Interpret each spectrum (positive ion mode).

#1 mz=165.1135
56.050	0.04 C3H6N+ (loss of C5H7N3)
82.946	0.03
83.024	0.39
83.060	0.21 C4H7N2+ (loss of C4H6N2)
124.087	1.00 C6H10N3+ (loss of C2H3N)
148.087	0.04
165.114	0.21 precursor
Assignment: The ion is C8H13N4+. Confidence 1.00. Elutes at 20.1 min.

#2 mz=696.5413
67.055	0.11 C5H7+
79.054	0.12 C6H7+
81.070	0.13 C6H9+
93.070	0.08 C7H9+
94.066	0.17 C6H8N+
95.073	0.11
262.253	0.52 C18H32N+
516.478	0.47 C34H62NO2+ (loss of C6H12O6)
534.491	0.13
696.542	1.00 precursor
Assignment: The ion is C40H74NO8+. Class: Sphingolipids. Confidence 1.00. Elutes at 19.7 min.

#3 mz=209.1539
67.055	0.56 C5H7+ (loss of C8H14O2)
79.055	0.32 C6H7+ (loss of C7H14O2)
81.070	0.91 C6H9+ (loss of C7H12O2)
93.070	0.33 C7H9+ (loss of C6H12O2)
95.086	0.81 C7H11+ (loss of C6H10O2)
107.086	0.28 C8H11+ (loss of C5H10O2)
131.086	0.18 C10H11+ (loss of C3H10O2)
173.133	0.43 C13H17+ (loss of 2 H2O)
191.143	0.17 C13H19O+ (loss of H2O)
209.154	1.00 precursor
Assignment: The ion is C13H21O2+. Confidence 1.00. Elutes at 20.5 min.

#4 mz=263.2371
67.055	0.18 C5H7+ (loss of C13H24O)
79.054	0.08 C6H7+ (loss of C12H24O)
81.070	0.24 C6H9+ (loss of C12H22O)
91.055	0.06 C7H7+ (loss of C11H24O)
95.086	0.31 C7H11+ (loss of C11H20O)
107.085	0.05 C8H11+ (loss of C10H20O)
109.101	0.13 C8H13+ (loss of C10H18O)
123.117	0.10 C9H15+ (loss of C9H16O)
245.227	0.35 C18H29+ (loss of H2O)
263.237	1.00 precursor
Assignment: The ion is C18H31O+. Class: Fatty Acyls. Confidence 1.00. Elutes at 20.0 min.

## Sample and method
Species: Camellia sinensis
Acquired on: Thermo Q-Exactive Focus
Study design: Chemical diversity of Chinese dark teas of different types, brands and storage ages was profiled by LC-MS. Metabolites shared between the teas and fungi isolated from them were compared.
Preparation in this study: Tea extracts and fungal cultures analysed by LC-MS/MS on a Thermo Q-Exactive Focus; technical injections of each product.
Factory: Yunnan Menghai Tea Factory
Treatment: Pu-erh tea
Time: 1 years storage
Material: dark tea leaves
Dataset: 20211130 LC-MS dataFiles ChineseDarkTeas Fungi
